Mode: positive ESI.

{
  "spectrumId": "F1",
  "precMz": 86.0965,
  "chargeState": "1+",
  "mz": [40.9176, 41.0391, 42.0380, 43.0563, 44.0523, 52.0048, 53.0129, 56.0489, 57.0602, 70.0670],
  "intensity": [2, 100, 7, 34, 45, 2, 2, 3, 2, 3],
  "annotation": ["", "C3H5+ (loss of C2H7N)", "", "", "", "", "", "", "", ""]
}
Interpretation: Ion formula C5H12N+; adduct and structure open. Possibly formed in the source. RT 4.2 min.

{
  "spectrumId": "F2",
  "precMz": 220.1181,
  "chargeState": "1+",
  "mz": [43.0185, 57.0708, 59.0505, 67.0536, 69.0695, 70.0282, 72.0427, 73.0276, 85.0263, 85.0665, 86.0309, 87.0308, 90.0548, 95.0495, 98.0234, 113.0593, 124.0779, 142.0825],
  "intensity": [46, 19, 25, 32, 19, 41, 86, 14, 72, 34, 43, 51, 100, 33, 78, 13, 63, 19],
  "annotation": ["C2H3O+ (loss of C7H15NO4)", "C4H9+ (loss of C5H9NO5)", "", "C5H7+ (loss of C4H11NO5)", "C5H9+ (loss of C4H9NO5)", "C3H4NO+ (loss of C6H14O4)", "", "C3H5O2+ (loss of C6H13NO3)", "", "", "", "", "C3H8NO2+ (loss of C6H10O3)", "C6H7O+ (loss of C3H11NO4)", "C4H4NO2+ (loss of C5H14O3)", "C6H9O2+ (loss of C3H9NO3)", "", ""]
}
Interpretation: Neutral formula C9H17NO5 ([M+H]+); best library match pantothenic acid, SMILES CC(C)(CO)C(O)C(=O)NCCC(=O)O. Compound class: Organic oxygen compounds > Organooxygen compounds. RT 4.5 min.

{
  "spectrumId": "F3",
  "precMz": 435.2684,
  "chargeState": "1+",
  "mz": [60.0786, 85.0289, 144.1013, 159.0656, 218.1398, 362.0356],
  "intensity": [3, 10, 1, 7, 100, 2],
  "annotation": ["", "C4H5O2+", "", "C7H11O4+", "C10H20NO4+", ""]
}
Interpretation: Ion formula C20H39N2O8+; adduct and structure open. Likely class: Fatty Acyls. RT 4.5 min.

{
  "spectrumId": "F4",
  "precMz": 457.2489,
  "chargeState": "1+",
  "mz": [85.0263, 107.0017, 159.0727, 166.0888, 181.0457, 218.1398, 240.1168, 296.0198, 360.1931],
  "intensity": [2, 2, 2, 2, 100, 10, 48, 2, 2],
  "annotation": ["", "", "", "", "", "C10H20NO4+", "", "", ""]
}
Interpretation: Ion formula C20H38N2NaO8+; adduct and structure open. Another ion of the same compound would help confirm this. RT 4.5 min.

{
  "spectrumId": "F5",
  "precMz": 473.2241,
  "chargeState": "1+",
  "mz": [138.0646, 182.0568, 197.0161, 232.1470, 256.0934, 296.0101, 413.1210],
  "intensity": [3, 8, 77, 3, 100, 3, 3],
  "annotation": ["", "C7H13KNO2+", "", "", "C10H19KNO4+", "", ""]
}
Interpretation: Ion formula C20H38KN2O8+; adduct and structure open. Another ion of the same compound would help confirm this. RT 4.5 min.

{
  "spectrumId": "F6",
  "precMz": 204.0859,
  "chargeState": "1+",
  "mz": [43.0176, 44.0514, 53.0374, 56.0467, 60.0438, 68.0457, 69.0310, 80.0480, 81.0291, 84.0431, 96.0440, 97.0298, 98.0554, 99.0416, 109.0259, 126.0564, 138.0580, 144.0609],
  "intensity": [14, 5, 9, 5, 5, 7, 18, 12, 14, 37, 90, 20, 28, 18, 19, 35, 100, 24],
  "annotation": ["C2H3O+ (loss of C6H11NO4)", "", "C4H5+ (loss of C4H9NO5)", "", "C2H6NO+ (loss of C6H8O4)", "", "", "C5H6N+ (loss of C3H8O5)", "", "C4H6NO+ (loss of C4H8O4)", "C5H6NO+ (loss of C3H8O4)", "", "", "", "", "", "", ""]
}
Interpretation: Neutral formula C8H15NO6 ([M+H-H2O]+); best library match N-acetylglucosamine, SMILES CC(O)=NC1C(O)OC(CO)C(O)C1O. Alternative with the same formula: N-Acetyl-D-Mannosamine (CC(O)=NC(C=O)C(O)C(O)C(O)CO). Belongs to Organic oxygen compounds / Organooxygen compounds. RT 4.5 min.

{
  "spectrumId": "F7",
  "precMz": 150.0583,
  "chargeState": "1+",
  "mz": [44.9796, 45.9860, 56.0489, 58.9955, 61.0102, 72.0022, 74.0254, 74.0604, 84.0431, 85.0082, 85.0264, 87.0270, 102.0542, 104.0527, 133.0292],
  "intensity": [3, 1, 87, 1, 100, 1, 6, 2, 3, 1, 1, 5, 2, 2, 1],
  "annotation": ["CHS+ (loss of C4H11NO2)", "", "C3H6N+ (loss of C2H6O2S)", "C2H3S+ (loss of C3H9NO2)", "C2H5S+ (loss of C3H7NO2)", "", "", "", "C4H6NO+ (loss of CH6OS)", "", "", "C4H7S+ (loss of CH5NO2)", "C4H8NO2+ (loss of CH4S)", "C4H10NS+ (loss of CH2O2)", ""]
}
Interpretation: Neutral formula C5H11NO2S ([M+H]+); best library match Methionine, SMILES CSCCC(N)C(=O)O. (Organic acids and derivatives > Carboxylic acids and derivatives). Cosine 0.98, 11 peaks. RT 4.6 min.

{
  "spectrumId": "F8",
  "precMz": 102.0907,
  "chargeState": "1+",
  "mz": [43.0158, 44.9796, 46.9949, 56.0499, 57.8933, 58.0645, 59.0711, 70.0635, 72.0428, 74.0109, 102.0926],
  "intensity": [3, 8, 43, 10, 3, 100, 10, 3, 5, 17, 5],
  "annotation": ["", "", "", "C3H6N+ (loss of C2H6O)", "", "C3H8N+ (loss of C2H4O)", "", "", "", "", "C5H12NO+ (precursor)"]
}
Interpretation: Ion formula C5H12NO+; adduct and structure open. Another ion of the same compound would help confirm this. RT 4.6 min.

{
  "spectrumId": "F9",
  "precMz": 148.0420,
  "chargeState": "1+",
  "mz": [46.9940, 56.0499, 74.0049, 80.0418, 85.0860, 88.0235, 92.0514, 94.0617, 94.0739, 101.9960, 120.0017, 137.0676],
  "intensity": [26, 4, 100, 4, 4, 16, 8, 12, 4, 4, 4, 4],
  "annotation": ["CH3S+ (loss of C4H7NO2)", "C3H6N+ (loss of C2H4O2S)", "C2H4NS+ (loss of C3H6O2)", "", "", "", "C3H10NS+ (loss of C2O2)", "", "", "", "", ""]
}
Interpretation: Likely formula C5H9NO2S ([M+H]+, ion C5H10NO2S+). Likely class: Carboxylic acids and derivatives. RT 4.6 min.

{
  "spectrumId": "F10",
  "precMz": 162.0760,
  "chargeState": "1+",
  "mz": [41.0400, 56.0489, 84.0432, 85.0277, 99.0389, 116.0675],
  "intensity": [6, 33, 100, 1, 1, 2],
  "annotation": ["", "C3H6N+ (loss of C3H6O4)", "C4H6NO+ (loss of C2H6O3)", "", "", ""]
}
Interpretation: Ion formula C6H12NO4+; adduct and structure open. Likely class: Carboxylic acids and derivatives. RT 4.7 min.

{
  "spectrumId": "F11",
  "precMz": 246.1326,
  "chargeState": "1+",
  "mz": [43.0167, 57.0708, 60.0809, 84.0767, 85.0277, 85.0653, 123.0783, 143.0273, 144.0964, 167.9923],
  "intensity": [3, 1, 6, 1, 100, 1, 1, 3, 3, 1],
  "annotation": ["", "", "C3H10N+ (loss of C8H10O5)", "", "C4H5O2+ (loss of C7H15NO3)", "", "", "", "", ""]
}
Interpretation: acylcarnitine; CAR 4:1;O; C11H19NO5; [M+H]+. RT 4.7 min.

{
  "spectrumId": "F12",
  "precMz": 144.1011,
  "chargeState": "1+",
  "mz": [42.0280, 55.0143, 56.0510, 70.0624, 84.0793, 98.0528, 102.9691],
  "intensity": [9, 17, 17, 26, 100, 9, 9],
  "annotation": ["", "", "", "", "C5H10N+ (loss of C2H4O2)", "", ""]
}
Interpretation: Ion formula C7H14NO2+; adduct and structure open. RT 4.7 min.

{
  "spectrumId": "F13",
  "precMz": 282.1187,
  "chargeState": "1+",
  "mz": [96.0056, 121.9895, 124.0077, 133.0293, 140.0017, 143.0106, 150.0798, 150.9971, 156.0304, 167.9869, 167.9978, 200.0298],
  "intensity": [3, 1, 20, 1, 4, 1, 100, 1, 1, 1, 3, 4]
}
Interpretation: Ion formula C11H16N5O4+; adduct and structure open. Likely class: Purine nucleosides. RT 4.7 min.

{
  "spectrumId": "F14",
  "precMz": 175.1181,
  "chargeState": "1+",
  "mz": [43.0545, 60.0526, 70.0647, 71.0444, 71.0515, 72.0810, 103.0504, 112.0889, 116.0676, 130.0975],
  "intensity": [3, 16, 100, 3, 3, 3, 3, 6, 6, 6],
  "annotation": ["", "", "C4H8N+ (loss of C2H7N3O2)", "", "", "C4H10N+ (loss of C2H5N3O2)", "", "", "", "C5H12N3O+ (loss of CH3NO)"]
}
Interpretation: [M+H]+ of Arginine (C6H14N4O2); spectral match. N=C(N)NCCCC(N)C(=O)O. Class: Carboxylic acids and derivatives. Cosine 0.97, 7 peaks. RT 4.7 min.

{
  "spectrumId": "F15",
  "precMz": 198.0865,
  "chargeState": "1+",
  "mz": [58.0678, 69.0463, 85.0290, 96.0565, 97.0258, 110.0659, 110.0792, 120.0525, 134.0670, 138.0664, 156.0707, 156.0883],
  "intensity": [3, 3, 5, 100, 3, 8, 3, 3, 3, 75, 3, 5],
  "annotation": ["", "", "C4H5O2+ (loss of C4H7N3O)", "", "", "", "", "", "", "C6H8N3O+ (loss of C2H4O2)", "", ""]
}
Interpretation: Likely formula C8H11N3O3 ([M+H]+, ion C8H12N3O3+). RT 4.7 min.
Structure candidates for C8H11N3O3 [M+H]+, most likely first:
  3-(2-acetamido-1H-imidazol-5-yl)propanoic acid, CC(=O)Nc1ncc(CCC(=O)O)[nH]1: 19%
  CC(=O)Nc1nc[nH]c1CCC(=O)O (in silico): 3%
  none of these: 78%

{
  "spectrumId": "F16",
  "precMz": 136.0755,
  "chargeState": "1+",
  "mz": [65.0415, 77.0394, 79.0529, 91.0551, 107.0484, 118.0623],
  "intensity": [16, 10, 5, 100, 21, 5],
  "annotation": ["", "C6H5+ (loss of C2H5NO)", "C6H7+ (loss of C2H3NO)", "C7H7+ (loss of CH3NO)", "C7H7O+ (loss of CH3N)", ""]
}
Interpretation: Ion formula C8H10NO+; adduct and structure open. Possibly formed in the source. RT 4.9 min.

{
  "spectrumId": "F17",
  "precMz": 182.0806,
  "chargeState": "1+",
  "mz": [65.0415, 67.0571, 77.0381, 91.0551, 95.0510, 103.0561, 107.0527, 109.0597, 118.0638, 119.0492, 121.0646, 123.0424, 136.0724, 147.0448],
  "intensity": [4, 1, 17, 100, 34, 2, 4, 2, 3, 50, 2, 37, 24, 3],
  "annotation": ["", "", "C6H5+ phenyl", "C7H7+ benzyl/tropylium", "", "", "", "", "", "C8H7O+ (loss of CH5NO2)", "", "C7H7O2+ (loss of C2H5NO)", "", ""]
}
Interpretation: C9H11NO3, seen as [M+H]+. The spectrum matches Tyrosine, NC(Cc1ccc(O)cc1)C(=O)O (MSI level 2). (Carboxylic acids and derivatives). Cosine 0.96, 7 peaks. RT 4.9 min.

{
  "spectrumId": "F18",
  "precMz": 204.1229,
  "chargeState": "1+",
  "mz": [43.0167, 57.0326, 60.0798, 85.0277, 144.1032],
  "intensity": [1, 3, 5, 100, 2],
  "annotation": ["", "", "C3H10N+ (loss of C6H8O4)", "C4H5O2+ (loss of C5H13NO2)", ""]
}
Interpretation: Ion formula C9H18NO4+; adduct and structure open. RT 5.0 min.

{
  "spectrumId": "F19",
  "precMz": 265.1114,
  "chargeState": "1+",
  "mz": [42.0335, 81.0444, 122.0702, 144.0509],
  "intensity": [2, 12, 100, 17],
  "annotation": ["", "C4H5N2+ (loss of C8H12N2OS)", "C6H8N3+ (loss of C6H9NOS)", ""]
}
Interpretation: Ion formula C12H17N4OS+; adduct and structure open. Likely class: Diazines. RT 5.1 min.

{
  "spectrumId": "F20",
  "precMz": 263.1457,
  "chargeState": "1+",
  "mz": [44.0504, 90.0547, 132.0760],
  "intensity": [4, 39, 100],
  "annotation": ["", "C3H8NO2+ (loss of C5H11N5O2)", "C4H10N3O2+ (loss of C4H9N3O2)"]
}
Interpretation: Ion formula C8H19N6O4+; adduct and structure open. Likely class: Carboxylic acids and derivatives. RT 5.6 min.

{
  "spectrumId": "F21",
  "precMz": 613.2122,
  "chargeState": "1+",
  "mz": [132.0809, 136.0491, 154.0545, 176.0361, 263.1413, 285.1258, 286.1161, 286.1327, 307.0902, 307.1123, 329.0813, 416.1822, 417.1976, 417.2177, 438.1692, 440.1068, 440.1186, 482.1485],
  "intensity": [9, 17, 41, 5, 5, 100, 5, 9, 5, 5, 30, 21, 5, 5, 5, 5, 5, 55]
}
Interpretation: Level 4: C32H31F3N2O7 | [M+H]+. RT 5.6 min.

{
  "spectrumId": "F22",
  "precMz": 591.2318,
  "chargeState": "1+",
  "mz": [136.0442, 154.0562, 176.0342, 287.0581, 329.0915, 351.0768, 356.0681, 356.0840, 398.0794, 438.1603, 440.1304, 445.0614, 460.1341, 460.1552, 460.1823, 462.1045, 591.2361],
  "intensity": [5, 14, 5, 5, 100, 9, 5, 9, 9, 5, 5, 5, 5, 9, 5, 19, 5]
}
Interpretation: Best formula C26H29F3N8O5 as [M+H]+; not identified further. RT 5.6 min.

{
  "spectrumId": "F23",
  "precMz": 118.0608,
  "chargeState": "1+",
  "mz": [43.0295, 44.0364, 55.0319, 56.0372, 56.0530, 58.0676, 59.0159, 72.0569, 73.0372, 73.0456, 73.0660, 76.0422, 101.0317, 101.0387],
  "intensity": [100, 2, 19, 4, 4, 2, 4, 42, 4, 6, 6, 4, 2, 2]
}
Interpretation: Likely formula C3H7N3O2 ([M+H]+, ion C3H8N3O2+). Likely class: Carboxylic acids and derivatives. RT 5.7 min.

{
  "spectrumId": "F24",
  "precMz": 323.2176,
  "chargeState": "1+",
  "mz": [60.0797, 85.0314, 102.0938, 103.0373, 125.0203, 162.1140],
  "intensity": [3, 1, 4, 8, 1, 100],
  "annotation": ["", "", "", "C4H7O3+", "", ""]
}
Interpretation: Ion formula C14H31N2O6+; adduct and structure open. RT 5.7 min.

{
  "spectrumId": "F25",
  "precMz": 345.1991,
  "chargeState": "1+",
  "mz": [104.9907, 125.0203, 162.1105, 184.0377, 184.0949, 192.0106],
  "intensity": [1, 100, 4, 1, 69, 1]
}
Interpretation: Ion formula C14H30N2NaO6+; adduct and structure open. Another ion of the same compound would help confirm this. RT 5.7 min.

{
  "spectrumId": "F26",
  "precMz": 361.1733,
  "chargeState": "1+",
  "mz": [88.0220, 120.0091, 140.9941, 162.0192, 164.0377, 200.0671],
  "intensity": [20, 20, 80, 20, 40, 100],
  "annotation": ["", "", "", "", "", "C7H15KNO3+ (loss of C7H15NO3)"]
}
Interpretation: Ion formula C14H30KN2O6+; adduct and structure open. Another ion of the same compound would help confirm this. RT 5.7 min.

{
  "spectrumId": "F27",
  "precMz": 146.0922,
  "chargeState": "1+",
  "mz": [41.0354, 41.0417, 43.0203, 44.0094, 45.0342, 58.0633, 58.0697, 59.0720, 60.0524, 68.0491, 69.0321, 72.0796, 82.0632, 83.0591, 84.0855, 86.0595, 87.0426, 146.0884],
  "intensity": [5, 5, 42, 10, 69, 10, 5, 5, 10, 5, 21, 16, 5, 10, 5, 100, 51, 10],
  "annotation": ["", "", "", "", "C2H5O+ (loss of C3H7N3O)", "", "", "", "", "C4H6N+ (loss of CH6N2O2)", "", "", "", "C4H7N2+ (loss of CH5NO2)", "", "C4H8NO+ (loss of CH4N2O)", "", ""]
}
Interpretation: C5H11N3O2, seen as [M+H]+. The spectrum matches 4-guanidinobutanoic acid, NC(N)=NCCCC(=O)O (MSI level 2). (Carboxylic acids and derivatives). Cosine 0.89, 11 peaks. RT 5.7 min.

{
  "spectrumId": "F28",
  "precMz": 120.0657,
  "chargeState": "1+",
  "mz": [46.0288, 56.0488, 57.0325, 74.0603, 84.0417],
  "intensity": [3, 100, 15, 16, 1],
  "annotation": ["CH4NO+ (loss of C3H6O2)", "C3H6N+ (loss of CH2O2 + H2O)", "C3H5O+ (loss of CH5NO2)", "C3H8NO+ (loss of CH2O2)", ""]
}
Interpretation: Level 2: threonine | C4H9NO3 | [M+H]+ | CC(O)C(N)C(=O)O. Compound class: Organic acids and derivatives > Carboxylic acids and derivatives. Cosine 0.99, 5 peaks. RT 5.8 min.

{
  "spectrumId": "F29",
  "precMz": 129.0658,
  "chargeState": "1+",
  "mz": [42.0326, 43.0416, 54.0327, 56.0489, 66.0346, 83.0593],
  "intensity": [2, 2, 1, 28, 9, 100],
  "annotation": ["", "", "", "C3H6N+ (loss of C2H3NO2)", "C4H4N+ (loss of CH5NO2)", "C4H7N2+ (loss of CH2O2)"]
}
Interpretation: Ion formula C5H9N2O2+; adduct and structure open. Likely class: Carboxylic acids and derivatives. RT 5.8 min.

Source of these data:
Organism: Homo sapiens
Instrument: ABI Sciex 6600 TripleTOF
Study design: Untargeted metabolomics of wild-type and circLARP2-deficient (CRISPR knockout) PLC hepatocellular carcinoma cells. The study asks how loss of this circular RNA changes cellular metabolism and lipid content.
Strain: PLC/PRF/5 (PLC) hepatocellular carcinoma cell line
Genotype: wild type
Material: Cultured cells
Sample: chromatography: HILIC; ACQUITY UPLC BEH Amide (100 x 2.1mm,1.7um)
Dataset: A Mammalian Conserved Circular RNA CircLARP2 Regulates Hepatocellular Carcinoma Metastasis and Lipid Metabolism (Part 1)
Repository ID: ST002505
